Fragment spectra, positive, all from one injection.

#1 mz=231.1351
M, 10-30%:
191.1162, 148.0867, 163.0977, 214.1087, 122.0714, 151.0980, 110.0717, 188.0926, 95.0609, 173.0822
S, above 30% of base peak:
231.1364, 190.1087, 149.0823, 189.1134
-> Composition C11H15N6+; not identified further. Another ion of the same compound would help confirm this. (p = 0.97). Retention time: 703 s.
Annotated peaks: 231.1364 precursor | 214.1087 C11H12N5+ (NH3 lost) | 191.1162 C9H13N5+• | 190.1087 C9H12N5+ (C2H3N lost) | 189.1134 C10H13N4+ (CH2N2 lost) | 188.0926 C9H10N5+ (C2H5N lost) | 173.0822 C9H9N4+ (C2H6N2 lost) | 163.0977 C8H11N4+ (C3H4N2 lost) | 151.0980 C7H11N4+ (C4H4N2 lost) | 149.0823 C7H9N4+ (C4H6N2 lost) | 148.0867 C8H10N3+ (C3H5N3 lost) | 122.0714 C6H8N3+ (C5H7N3 lost) | 110.0717 C5H8N3+ (C6H7N3 lost) | 95.0609 C5H7N2+ (C6H8N4 lost)

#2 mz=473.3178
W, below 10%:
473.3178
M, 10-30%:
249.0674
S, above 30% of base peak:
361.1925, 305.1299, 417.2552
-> Ion C29H46O3P+, likely [M+H]+ of C29H45O3P; structure open. (p = 0.93). Retention time: 712 s.
Annotated peaks: 473.3178 precursor | 417.2552 C25H38O3P+ (C4H8 lost) | 361.1925 C21H30O3P+ (C8H16 lost) | 305.1299 C17H22O3P+ (C12H24 lost) | 249.0674 C13H14O3P+
Candidates for C29H45O3P [M+H]+, with the chance of each: CC(C)(C)c1ccc(OP(C)(=O)Oc2ccc(C(C)(C)C)cc2C(C)(C)C)c(C(C)(C)C)c1 (0.25) | bis(2,4-ditert-butylphenyl) methyl phosphite, COP(Oc1ccc(C(C)(C)C)cc1C(C)(C)C)Oc1ccc(C(C)(C)C)cc1C(C)(C)C (0.14) | Cc1cc(C(C)(C)C)c(OP(O)Oc2ccc(C(C)(C)C)cc2C(C)(C)C)c(C(C)(C)C)c1 (0.11) | something else (0.50)

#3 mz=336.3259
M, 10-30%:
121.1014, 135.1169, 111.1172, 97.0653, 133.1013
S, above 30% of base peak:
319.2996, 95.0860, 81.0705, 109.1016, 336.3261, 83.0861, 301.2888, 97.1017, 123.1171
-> Ion C22H42NO+, likely [M+H]+ of C22H41NO; structure open. (p = 0.95). Retention time: 714 s.
Annotated peaks: 336.3261 precursor | 319.2996 C22H39O+ (NH3 lost) | 301.2888 C22H37+ (H2O + NH3 lost) | 135.1169 C10H15+ | 133.1013 C10H13+ | 123.1171 C9H15+ | 121.1014 C9H13+ | 111.1172 C8H15+ | 109.1016 C8H13+ | 97.1017 C7H13+ | 97.0653 C6H9O+ | 95.0860 C7H11+ | 83.0861 C6H11+ | 81.0705 C6H9+

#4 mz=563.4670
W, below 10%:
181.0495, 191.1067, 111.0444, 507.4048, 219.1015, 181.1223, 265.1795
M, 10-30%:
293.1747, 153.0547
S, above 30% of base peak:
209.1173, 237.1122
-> Ion C35H63O5+, likely [M+H]+ of C35H62O5; structure open. (p = 0.97). Retention time: 716 s.
Annotated peaks: 293.1747 C17H25O4+ | 237.1122 C13H17O4+ | 209.1173 C12H17O3+ | 191.1067 C12H15O2+ | 181.0495 C9H9O4+ | 153.0547 C8H9O3+ | 111.0444 C6H7O2+

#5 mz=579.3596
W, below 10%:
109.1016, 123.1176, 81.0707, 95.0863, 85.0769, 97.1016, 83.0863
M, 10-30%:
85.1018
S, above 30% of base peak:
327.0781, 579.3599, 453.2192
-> Ion C36H52O4P+, likely [M+H]+ of C36H51O4P; structure open. (p = 0.95). Retention time: 718 s.
Annotated peaks: 579.3599 precursor | 453.2192 C27H34O4P+ (C9H18 lost) | 327.0781 C18H16O4P+ | 109.1016 C8H13+ | 85.1018 C6H13+
Candidates for C36H51O4P [M+H]+, with the chance of each: bis(4-nonylphenyl) phenyl phosphate, CCCCCCCCCc1ccc(OP(=O)(Oc2ccccc2)Oc2ccc(CCCCCCCCC)cc2)cc1 (0.05) | bis(2-nonylphenyl) phenyl phosphate, CCCCCCCCCc1ccccc1OP(=O)(Oc1ccccc1)Oc1ccccc1CCCCCCCCC (0.05) | something else (0.90)

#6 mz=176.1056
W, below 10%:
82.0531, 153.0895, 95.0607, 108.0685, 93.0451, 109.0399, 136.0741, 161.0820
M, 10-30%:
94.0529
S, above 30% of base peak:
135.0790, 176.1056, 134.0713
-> No annotation. Retention time: 721 s.

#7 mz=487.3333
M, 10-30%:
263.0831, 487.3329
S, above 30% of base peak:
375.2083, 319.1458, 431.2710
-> Ion C30H48O3P+, likely [M+H]+ of C30H47O3P; structure open. Likely class: Benzene and substituted derivatives. (p = 0.98). Retention time: 728 s.
Annotated peaks: 487.3329 precursor | 431.2710 C26H40O3P+ (C4H8 lost) | 375.2083 C22H32O3P+ (C8H16 lost) | 319.1458 C18H24O3P+ (C12H24 lost) | 263.0831 C14H16O3P+
Candidates for C30H47O3P [M+H]+, with the chance of each: CCP(=O)(Oc1ccc(C(C)(C)C)cc1C(C)(C)C)Oc1ccc(C(C)(C)C)cc1C(C)(C)C (in silico) (0.08) | bis(2,4-ditert-butyl-6-methylphenyl) hydrogen phosphite, Cc1cc(C(C)(C)C)cc(C(C)(C)C)c1OP(O)Oc1c(C)cc(C(C)(C)C)cc1C(C)(C)C (0.06) | bis(2,4-ditert-butylphenyl) ethyl phosphite, CCOP(Oc1ccc(C(C)(C)C)cc1C(C)(C)C)Oc1ccc(C(C)(C)C)cc1C(C)(C)C (0.04) | bis(2,6-ditert-butyl-4-methylphenyl) hydrogen phosphite, Cc1cc(C(C)(C)C)c(OP(O)Oc2c(C(C)(C)C)cc(C)cc2C(C)(C)C)c(C(C)(C)C)c1 (0.04) | something else (0.78)

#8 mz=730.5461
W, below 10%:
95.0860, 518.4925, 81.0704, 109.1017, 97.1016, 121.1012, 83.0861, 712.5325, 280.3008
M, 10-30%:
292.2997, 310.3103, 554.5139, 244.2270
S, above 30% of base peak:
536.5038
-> Ion C40H76NO10+, likely [M+H]+ of C40H75NO10; structure open. Likely class: Sphingolipids. (p = 0.98). Retention time: 729 s.
Annotated peaks: 554.5139 C34H68NO4+ (C6H8O6 lost) | 536.5038 C34H66NO3+ (C6H10O7 lost) | 518.4925 C34H64NO2+ | 310.3103 C20H40NO+ | 292.2997 C20H38N+ | 244.2270 C14H30NO2+ | 109.1017 C8H13+ | 95.0860 C7H11+ | 81.0704 C6H9+
Candidates for C40H75NO10 [M+H]+, with the chance of each: CCCCCCC=CCCCCCCCCCC(O)C(COC1OC(C(=O)O)C(O)C(O)C1O)NC(=O)C(O)CCCCCCCCCCCC (0.45) | something else (0.55)

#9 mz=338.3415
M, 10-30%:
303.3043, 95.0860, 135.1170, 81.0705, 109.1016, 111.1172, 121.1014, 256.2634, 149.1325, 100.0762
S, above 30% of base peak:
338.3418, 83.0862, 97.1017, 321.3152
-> Ion C22H44NO+, likely [M+H]+ of C22H43NO; structure open. Likely class: Fatty Acyls. (p = 0.96). Retention time: 732 s.
Annotated peaks: 338.3418 precursor | 321.3152 C22H41O+ (NH3 lost) | 303.3043 C22H39+ (H2O + NH3 lost) | 256.2634 C16H34NO+ (C6H10 lost) | 149.1325 C11H17+ (C11H27NO lost) | 135.1170 C10H15+ | 121.1014 C9H13+ | 111.1172 C8H15+ | 109.1016 C8H13+ | 100.0762 C5H10NO+ | 97.1017 C7H13+ | 95.0860 C7H11+ | 83.0862 C6H11+ | 81.0705 C6H9+

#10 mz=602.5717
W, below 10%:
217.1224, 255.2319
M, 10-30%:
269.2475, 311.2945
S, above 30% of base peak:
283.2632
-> Ion formula probably C36H76NO5+. (p = 0.66). Retention time: 733 s.
Annotated peaks: 311.2945 C20H39O2+ | 283.2632 C18H35O2+ | 269.2475 C17H33O2+
Candidates for C36H72O5 [M+NH4]+, with the chance of each: 2-[2-(2-tetradecoxyethoxy)ethoxy]ethyl hexadecanoate, CCCCCCCCCCCCCCCC(=O)OCCOCCOCCOCCCCCCCCCCCCCC (0.14) | something else (0.86)

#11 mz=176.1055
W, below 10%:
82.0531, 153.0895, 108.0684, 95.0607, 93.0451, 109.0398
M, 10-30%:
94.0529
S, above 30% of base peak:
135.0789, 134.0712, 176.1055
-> No confident match or formula. Retention time: 745 s.

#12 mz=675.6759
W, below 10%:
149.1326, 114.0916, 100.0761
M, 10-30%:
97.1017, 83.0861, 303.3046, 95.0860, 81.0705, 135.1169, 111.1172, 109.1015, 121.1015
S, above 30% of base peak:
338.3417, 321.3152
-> Composition C44H87N2O2+; not identified further. Likely class: Fatty Acyls. (p = 0.99). Retention time: 755 s.
Annotated peaks: 338.3417 C22H44NO+ | 321.3152 C22H41O+ | 303.3046 C22H39+ | 149.1326 C11H17+ | 135.1169 C10H15+ | 121.1015 C9H13+ | 114.0916 C6H12NO+ | 111.1172 C8H15+ | 109.1015 C8H13+ | 100.0761 C5H10NO+ | 97.1017 C7H13+ | 95.0860 C7H11+ | 83.0861 C6H11+ | 81.0705 C6H9+

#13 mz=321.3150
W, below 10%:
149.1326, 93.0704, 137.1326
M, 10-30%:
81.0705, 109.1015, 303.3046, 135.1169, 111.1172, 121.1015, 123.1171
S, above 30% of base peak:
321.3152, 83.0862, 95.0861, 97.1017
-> Composition C22H41O+; not identified further. May be an in-source fragment. (p = 1.00). Retention time: 755 s.
Annotated peaks: 321.3152 precursor | 303.3046 C22H39+ (H2O lost) | 149.1326 C11H17+ (C11H24O lost) | 137.1326 C10H17+ (C12H24O lost) | 135.1169 C10H15+ (C12H26O lost) | 123.1171 C9H15+ (C13H26O lost) | 121.1015 C9H13+ | 111.1172 C8H15+ | 109.1015 C8H13+ | 97.1017 C7H13+ | 95.0861 C7H11+ | 93.0704 C7H9+ | 83.0862 C6H11+ | 81.0705 C6H9+

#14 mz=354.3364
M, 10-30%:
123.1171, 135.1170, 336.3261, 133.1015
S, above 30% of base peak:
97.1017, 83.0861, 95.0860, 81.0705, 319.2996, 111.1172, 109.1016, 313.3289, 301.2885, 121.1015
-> Composition C22H44NO2+; not identified further. (p = 0.96). Retention time: 755 s.
Annotated peaks: 336.3261 C22H42NO+ (H2O lost) | 319.2996 C22H39O+ (H2O + NH3 lost) | 135.1170 C10H15+ | 133.1015 C10H13+ | 123.1171 C9H15+ | 121.1015 C9H13+ | 111.1172 C8H15+ | 109.1016 C8H13+ | 97.1017 C7H13+ | 95.0860 C7H11+ | 83.0861 C6H11+ | 81.0705 C6H9+

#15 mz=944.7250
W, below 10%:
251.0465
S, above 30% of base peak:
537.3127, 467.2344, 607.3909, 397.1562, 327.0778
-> No confident match or formula. Retention time: 756 s.

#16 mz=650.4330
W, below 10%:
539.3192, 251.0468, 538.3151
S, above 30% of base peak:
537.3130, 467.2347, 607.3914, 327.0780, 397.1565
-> No annotation. Retention time: 756 s.

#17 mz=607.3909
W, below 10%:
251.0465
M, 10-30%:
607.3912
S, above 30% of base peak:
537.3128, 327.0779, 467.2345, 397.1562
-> Ion C38H56O4P+, likely [M+H]+ of C38H55O4P; structure open. Likely class: Organic phosphoric acids and derivatives. (p = 0.96). Retention time: 757 s.
Annotated peaks: 607.3912 precursor | 537.3128 C33H46O4P+ (C5H10 lost) | 467.2345 C28H36O4P+ (C10H20 lost) | 397.1562 C23H26O4P+ | 327.0779 C18H16O4P+ | 251.0465 C12H12O4P+
Candidates for C38H55O4P [M+H]+, with the chance of each: CCC(C)(C)c1ccc(OP(=O)(Oc2ccccc2)Oc2ccc(C(C)(C)CC)cc2C(C)(C)CC)c(C(C)(C)CC)c1 (in silico) (0.11) | CCC(C)(C)c1ccc(OP(=O)(Oc2ccc(C(C)(C)CC)cc2)Oc2ccc(C(C)(C)CC)cc2C(C)(C)CC)cc1 (in silico) (0.05) | something else (0.84)

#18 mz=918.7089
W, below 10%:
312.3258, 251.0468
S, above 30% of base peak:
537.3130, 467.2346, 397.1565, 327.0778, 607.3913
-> No confident match or formula. Retention time: 760 s.

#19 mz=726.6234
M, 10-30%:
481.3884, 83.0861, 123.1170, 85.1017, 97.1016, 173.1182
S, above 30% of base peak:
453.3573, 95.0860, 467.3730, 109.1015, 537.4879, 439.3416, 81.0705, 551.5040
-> Ion formula probably C43H84NO7+. Retention time: 761 s.
Annotated peaks: 551.5040 C35H67O4+ (C8H17NO3 lost) | 537.4879 C34H65O4+ (C9H19NO3 lost) | 481.3884 C29H53O5+ | 467.3730 C28H51O5+ | 453.3573 C27H49O5+ | 439.3416 C26H47O5+ | 173.1182 C9H17O3+ | 123.1170 C9H15+ | 109.1015 C8H13+ | 97.1016 C7H13+ | 95.0860 C7H11+ | 85.1017 C6H13+ | 83.0861 C6H11+ | 81.0705 C6H9+

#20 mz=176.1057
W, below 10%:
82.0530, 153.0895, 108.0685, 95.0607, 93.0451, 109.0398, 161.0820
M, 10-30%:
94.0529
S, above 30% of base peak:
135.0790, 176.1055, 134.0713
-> Unassigned. Retention time: 769 s.

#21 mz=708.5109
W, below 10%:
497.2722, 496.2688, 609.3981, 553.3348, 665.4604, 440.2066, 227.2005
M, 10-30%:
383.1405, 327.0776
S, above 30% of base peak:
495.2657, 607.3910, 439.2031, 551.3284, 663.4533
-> No annotation. Retention time: 777 s.

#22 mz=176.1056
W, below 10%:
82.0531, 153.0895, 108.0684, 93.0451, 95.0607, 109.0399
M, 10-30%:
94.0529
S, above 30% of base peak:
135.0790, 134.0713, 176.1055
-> No confident match or formula. Retention time: 781 s.

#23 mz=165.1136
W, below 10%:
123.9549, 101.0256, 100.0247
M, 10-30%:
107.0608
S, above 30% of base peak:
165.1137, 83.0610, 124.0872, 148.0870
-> Composition C8H13N4+; not identified further. (p = 1.00). Retention time: 787 s.
Annotated peaks: 165.1137 precursor | 148.0870 C8H10N3+ (NH3 lost) | 124.0872 C6H10N3+ (C2H3N lost) | 107.0608 C6H7N2+ (C2H6N2 lost) | 83.0610 C4H7N2+ (C4H6N2 lost)

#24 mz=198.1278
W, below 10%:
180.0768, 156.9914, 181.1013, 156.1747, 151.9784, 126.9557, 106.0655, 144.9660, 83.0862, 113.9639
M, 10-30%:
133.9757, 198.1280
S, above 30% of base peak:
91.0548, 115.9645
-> Composition C14H16N+; not identified further. (p = 1.00). Retention time: 788 s.
Annotated peaks: 198.1280 precursor | 181.1013 C14H13+ (NH3 lost) | 91.0548 C7H7+ (C7H9N lost)

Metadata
Species: Pseudo-nitzschia australis
Instrument: Q Exactive
Run details: method: Q Exactive, positive mode, top5 DDA; material: cell extract; extract: 20% methanol
Dataset: Pseudonitzschia Cell Extracts 191228
Accession: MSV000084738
